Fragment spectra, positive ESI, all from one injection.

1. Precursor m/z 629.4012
163.0004 5 C6H4NaO4+
181.0107 14 C6H6NaO5+
199.0213 100 C6H8NaO6+
452.3635 3
453.3700 14 C29H50NaO2+
629.4020 39 C35H58NaO8+ (precursor)
-> Ion C35H58NaO8+, likely [M+Na]+ of C35H58O8; structure open. (p = 0.95). RT 9.9 min.
Ranked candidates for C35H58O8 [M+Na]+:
  Cc1c(C)c2c(c(C)c1OC1OC(C(=O)O)C(O)C(O)C1O)CCC(C)(CCCC(C)CCCC(C)CCCC(C)C)O2 (in silico) (14%)
  none of these (86%)

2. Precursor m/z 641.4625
146.9818 15 C2H5NaO4P+
418.4040 3
436.4152 3
458.3970 100
582.3890 43 C30H58NNaO6P+ (C3H9N lost)
641.4633 4 C33H67N2NaO6P+ (precursor)
-> Ion C33H67N2NaO6P+, likely [M+Na]+ of C33H67N2O6P; structure open. Class: Sphingolipids. (p = 0.98). RT 11.7 min.

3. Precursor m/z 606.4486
104.1068 43 C5H14NO+
184.0733 100 C5H15NO4P+
258.1097 3
423.3832 2
588.4387 11 C32H63NO6P+ (H2O lost)
606.4493 28 C32H65NO7P+ (precursor)
-> Fragments are those of a lysophosphatidylcholine. Mass fits LPC 24:1, C32H64NO7P, as [M+H]+. RT 13.4 min.

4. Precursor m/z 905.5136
203.0527 3
265.0083 5 C6H11NaO8P+
283.0188 100 C6H13NaO9P+
415.2224 2
623.5031 17
645.4849 19
663.4966 3
-> Lipid PI 38:6 (C47H79O13P, [M+Na]+); chains and positions are not fixed. (p = 0.98). RT 14.7 min.

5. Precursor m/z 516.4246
95.0852 3
109.1010 6 C8H13+
127.1117 27 C8H15O+
137.1326 2
155.1431 11 C10H19O+
327.2528 65 C19H35O4+
355.2840 100 C21H39O4+
-> Ion C29H58NO6+, likely [M+NH4]+ of C29H54O6; structure open. Class: Glycerolipids. (p = 0.99). RT 16.6 min.

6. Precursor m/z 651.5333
91.0539 42 C7H7+
93.0695 30 C7H9+
95.0852 53 C7H11+
97.1009 19 C7H13+
105.0697 30 C8H9+
107.0853 17 C8H11+
109.1009 31 C8H13+
117.0697 30 C9H9+
119.0854 33 C9H11+
121.1011 14 C9H13+
123.1167 15 C9H15+
129.0698 13 C10H9+
131.0854 41 C10H11+
133.1012 20 C10H13+
143.0856 13 C11H11+
145.1012 26 C11H13+
147.1168 11 C11H15+
157.1010 11 C12H13+
159.1169 16 C12H15+
201.1637 11 C15H21+
341.3050 16 C21H41O3+
651.5349 100 C43H71O4+ (precursor)
-> The ion is C43H71O4+. Class: Glycerolipids. (p = 0.97). RT 16.8 min.

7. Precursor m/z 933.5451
203.0525 3
265.0082 4 C6H11NaO8P+
283.0186 100 C6H13NaO9P+
443.2537 3
651.5347 18
673.5165 22
691.5262 4
-> Lipid PI 40:6 (C49H83O13P, [M+Na]+); chains and positions are not fixed. (p = 0.98). RT 16.8 min.

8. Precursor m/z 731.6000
125.0002 3
184.0731 100 C5H15NO4P+
185.0769 26
186.0775 10
237.0786 4
-> Level 3: SM 36:1;O2 | C41H83N2O6P | [M+H]+. RT 18.7 min.

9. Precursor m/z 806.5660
124.9997 4
146.9818 22
184.0732 100 C5H15NO4P+
313.2738 2
600.5067 5
621.4857 6
622.4888 34
623.4921 14
746.4827 4
-> Ion C46H81NO8P+, likely [M+H]+ of C46H80NO8P; structure open. Class: Glycerophospholipids. (p = 0.91). RT 18.7 min.

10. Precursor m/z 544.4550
95.0852 6 C7H11+
109.1010 2
127.1116 12 C8H15O+
137.1325 4
155.1430 19 C10H19O+
355.2839 100 C21H39O4+
383.3154 40 C23H43O4+
-> Ion C31H62NO6+, likely [M+NH4]+ of C31H58O6; structure open. Class: Glycerolipids. (p = 0.99). RT 18.8 min.

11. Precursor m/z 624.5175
95.0853 5 C7H11+
109.1010 13 C8H13+
123.1168 3
127.1117 38 C8H15O+
201.1486 5 C11H21O3+
245.2264 3
263.2369 9 C18H31O+
327.2529 85 C19H35O4+
463.3785 100 C29H51O4+
-> Level 3: TG 34:2 | C37H66O6 | [M+NH4]+. RT 21.5 min.

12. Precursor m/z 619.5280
95.0852 22 C7H11+
97.1009 13 C7H13+
109.1009 18 C8H13+
111.1167 9 C8H15+
121.1011 13 C9H13+
123.1167 13 C9H15+
133.1012 7 C10H13+
135.1168 11 C10H15+
137.1325 7 C10H17+
147.1168 7 C11H15+
149.1323 9 C11H17+
161.1325 7 C12H17+
163.1483 6 C12H19+
175.1481 7 C13H19+
263.2366 9 C18H31O+
337.2737 9 C21H37O3+
339.2892 7 C21H39O3+
509.4714 8 C36H61O+
527.4819 64 C36H63O2+ (C3H8O3 lost)
545.4924 61 C36H65O3+ (C3H6O2 lost)
601.5184 43 C39H69O4+ (H2O lost)
619.5292 100 C39H71O5+ (precursor)
-> The ion is C39H71O5+. (p = 0.97). RT 22.5 min.

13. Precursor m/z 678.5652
93.0695 4
95.0852 16 C7H11+
107.0853 4
109.1009 4
121.1010 7 C9H13+
127.1117 3
135.1167 6 C10H15+
137.1324 7 C10H17+
149.1323 3
155.1429 31 C10H19O+
161.1324 3
163.1482 2
173.1319 2
229.1796 6 C13H25O3+
243.2103 3
261.2209 16 C18H29O+
317.2477 3
355.2837 9 C21H39O4+
383.3151 78 C23H43O4+
461.3615 3
489.3932 100 C31H53O4+
517.4250 8 C33H57O4+
-> Lipid: TG 38:3 (C41H72O6, [M+NH4]+). RT 23.0 min.

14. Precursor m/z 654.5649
95.0853 13 C7H11+
97.1010 3
109.1010 11 C8H13+
111.1168 2
121.1011 5 C9H13+
127.1117 25 C8H15O+
135.1168 5 C10H15+
137.1324 6 C10H17+
149.1325 3
155.1431 23 C10H19O+
201.1486 2
229.1803 2
247.2421 4 C18H31+
265.2527 13 C18H33O+
355.2841 100 C21H39O4+
356.2875 12
383.3153 4
465.3937 78 C29H53O4+
466.3971 13
493.4253 65 C31H57O4+
494.4283 11
-> Level 3: TG 36:1 | C39H72O6 | [M+NH4]+. RT 23.6 min.

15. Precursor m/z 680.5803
95.0852 12 C7H11+
109.1010 3
123.1167 3
137.1324 6 C10H17+
155.1430 23 C10H19O+
229.1797 4
245.2262 3
263.2367 8 C18H31O+
383.3153 68 C23H43O4+
491.4094 100 C31H55O4+
-> [M+NH4]+ of TG 38:2, C41H74O6 (rule-based lipid annotation). RT 23.7 min.

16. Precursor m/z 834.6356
91.0539 10 C7H7+
93.0695 8 C7H9+
95.0853 9 C7H11+
105.0697 8 C8H9+
107.0853 7 C8H11+
109.1011 5 C8H13+
117.0698 6 C9H9+
119.0854 16 C9H11+
121.1011 8 C9H13+
129.0545 12 C6H9O3+
131.0853 9 C10H11+
133.1012 10 C10H13+
145.1013 5 C11H13+
147.1168 7 C11H15+
157.1011 6 C12H13+
171.1167 6 C13H15+
184.0732 22 C5H15NO4P+
203.1793 19 C15H23+
269.2264 8 C20H29+
361.2738 100 C23H37O3+
376.3936 28 C26H50N+
474.3701 50 C26H53NO4P+
-> The ion is C49H89NO7P+. Class: Glycerophospholipids. (p = 0.93). RT 24.0 min.

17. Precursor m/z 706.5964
93.0696 8 C7H9+
95.0852 21 C7H11+
107.0852 7 C8H11+
109.1010 23 C8H13+
121.1010 14 C9H13+
123.1167 8 C9H15+
127.1116 26 C8H15O+
135.1167 10 C10H15+
149.1324 7 C11H17+
155.1430 8 C10H19O+
201.1491 6 C11H21O3+
211.2055 10 C14H27O+
261.2210 22 C18H29O+
383.3152 9 C23H43O4+
407.3154 6 C25H43O4+
409.3309 14 C25H45O4+
411.3466 100 C25H47O4+
461.3626 57 C29H49O4+
463.3789 8 C29H51O4+
489.3931 17 C31H53O4+
517.4247 18 C33H57O4+
545.4558 46 C35H61O4+
-> Lipid: TG 40:3 (C43H76O6, [M+NH4]+). RT 24.1 min.

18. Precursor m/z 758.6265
93.0696 13 C7H9+
95.0851 21 C7H11+
107.0853 12 C8H11+
109.1009 24 C8H13+
119.0856 6 C9H11+
121.1011 18 C9H13+
123.1165 10 C9H15+
127.1116 37 C8H15O+
133.1013 10 C10H13+
135.1167 15 C10H15+
147.1166 7 C11H15+
149.1324 11 C11H17+
161.1323 7 C12H17+
163.1481 9 C12H19+
175.1475 6 C13H19+
184.0731 72
201.1487 12 C11H21O3+
261.2206 22 C18H29O+
263.2364 15 C18H31O+
461.3622 84 C29H49O4+
463.3779 100 C29H51O4+
597.4877 51 C39H65O4+
-> Lipid: TG 44:5 (C47H80O6, [M+NH4]+). RT 24.4 min.

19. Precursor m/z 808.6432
91.0539 40 C7H7+
93.0695 25 C7H9+
95.0853 35 C7H11+
105.0697 33 C8H9+
107.0854 19 C8H11+
109.1010 37 C8H13+
117.0697 24 C9H9+
119.0854 48 C9H11+
121.1012 24 C9H13+
127.1117 54 C8H15O+
131.0854 29 C10H11+
133.1012 45 C10H13+
147.1168 23 C11H15+
171.1168 17 C13H15+
185.1324 17 C14H17+
201.1487 100 C11H21O3+
203.1793 53 C15H23+
269.2263 25 C20H29+
463.3784 80 C29H51O4+
487.3777 64 C31H51O4+
511.3782 23 C33H51O4+
647.5034 19 C43H67O4+
-> [M+NH4]+ of TG 48:8, C51H82O6 (rule-based lipid annotation). RT 24.5 min.

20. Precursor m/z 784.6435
91.0539 15 C7H7+
93.0696 10 C7H9+
95.0853 19 C7H11+
105.0698 13 C8H9+
109.1010 21 C8H13+
119.0855 18 C9H11+
121.1011 12 C9H13+
127.1117 26 C8H15O+
131.0855 9 C10H11+
133.1012 18 C10H13+
147.1168 10 C11H15+
161.1325 9 C12H17+
184.0734 9
201.1489 30 C11H21O3+
203.1794 28 C15H23+
263.2370 12 C18H31O+
269.2263 12 C20H29+
287.2369 9 C20H31O+
337.2737 19 C21H37O3+
463.3785 100 C29H51O4+
487.3782 21 C31H51O4+
623.5036 12 C41H67O4+
-> Lipid: TG 46:6 (C49H82O6, [M+NH4]+). Only the total of carbons and double bonds is known. RT 24.6 min.

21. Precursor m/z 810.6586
91.0539 8 C7H7+
93.0696 8 C7H9+
95.0853 12 C7H11+
107.0854 5 C8H11+
109.1010 15 C8H13+
117.0698 6 C9H9+
119.0855 7 C9H11+
121.1011 12 C9H13+
127.1117 22 C8H15O+
131.0855 9 C10H11+
133.1012 6 C10H13+
135.1169 10 C10H15+
145.1013 6 C11H13+
149.1326 6 C11H17+
159.1169 6 C12H15+
184.0732 15
201.1500 7
265.2529 12 C18H33O+
339.2896 7 C21H39O3+
465.3937 100 C29H53O4+
511.3783 25 C33H51O4+
649.5187 18 C43H69O4+
-> Lipid: TG 48:7 (C51H84O6, [M+NH4]+). RT 25.0 min.

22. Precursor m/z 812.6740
91.0539 10 C7H7+
93.0696 8 C7H9+
95.0852 24 C7H11+
105.0697 10 C8H9+
109.1010 9 C8H13+
119.0855 14 C9H11+
121.1010 10 C9H13+
131.0855 7 C10H11+
133.1012 14 C10H13+
137.1324 8 C10H17+
147.1168 10 C11H15+
155.1431 19 C10H19O+
161.1325 8 C12H17+
203.1793 27 C15H23+
229.1798 26 C13H25O3+
263.2368 11 C18H31O+
269.2262 12 C20H29+
287.2369 9 C20H31O+
337.2734 20 C21H37O3+
491.4095 100 C31H55O4+
515.4091 21 C33H55O4+
623.5029 16 C41H67O4+
-> Lipid: TG 48:6 (C51H86O6, [M+NH4]+). RT 25.3 min.

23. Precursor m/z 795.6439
95.0852 2 C7H11+
109.1008 1 C8H13+
121.1010 1 C9H13+
135.1167 1 C10H15+
137.1323 1 C10H17+
155.1429 2 C10H19O+
263.2366 1 C18H31O+
265.2525 2 C18H33O+
303.2291 1 C18H32NaO2+
491.4094 13 C31H55O4+
492.4128 2
493.4249 13 C31H57O4+
494.4275 2
513.3911 14
514.3950 2
515.4064 12
516.4094 2
601.5179 10
602.5214 2
623.5006 11 C39H68NaO4+
624.5045 3
795.6464 100 C49H88NaO6+ (precursor)
-> Ion C49H88NaO6+, likely [M+Na]+ of C49H88O6; structure open. Class: Glycerolipids. (p = 0.91). RT 26.1 min.

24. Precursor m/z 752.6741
95.0852 25 C7H11+
97.1009 9 C7H13+
109.1010 18 C8H13+
111.1167 6 C8H15+
121.1011 10 C9H13+
123.1167 9 C9H15+
127.1117 14 C8H15O+
135.1168 11 C10H15+
137.1324 9 C10H17+
155.1431 16 C10H19O+
225.2211 6 C15H29O+
239.2367 5 C16H31O+
265.2525 16 C18H33O+
439.3784 7 C27H51O4+
453.3938 100 C28H53O4+
465.3936 44 C29H53O4+
467.4093 26 C29H55O4+
479.4093 45 C30H55O4+
493.4250 40 C31H57O4+
563.5031 62 C36H67O4+
577.5191 10 C37H69O4+
591.5348 41 C38H71O4+
-> Lipid: TG 43:1 (C46H86O6, [M+NH4]+). Sum composition; the individual chains are not resolved. RT 26.3 min.

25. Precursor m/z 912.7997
93.0695 12 C7H9+
95.0852 42 C7H11+
97.1010 10 C7H13+
109.1009 29 C8H13+
121.1011 23 C9H13+
123.1164 12 C9H15+
135.1172 24 C10H15+
137.1325 11 C10H17+
263.2365 14 C18H31O+
265.2521 11 C18H33O+
590.5240 12 C38H70O4+•
599.5059 19
600.5063 45
602.5214 20
613.5209 14 C40H69O4+
614.5222 35
615.5339 38 C40H71O4+
616.5377 100
618.5503 11
628.5381 10
632.6406 9
633.6349 21 C46H81+
-> triacylglycerol; TG 55:5; C58H102O6; [M+NH4]+. RT 27.5 min.

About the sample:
Organism or sample type: Homo sapiens
MS platform: LTQ Velos ETD
Run details: material: blood plasma; method: LC-MS/MS lipidomics positive mode; clinical group: undiagnosed disease network participant (proband or relative)
Title: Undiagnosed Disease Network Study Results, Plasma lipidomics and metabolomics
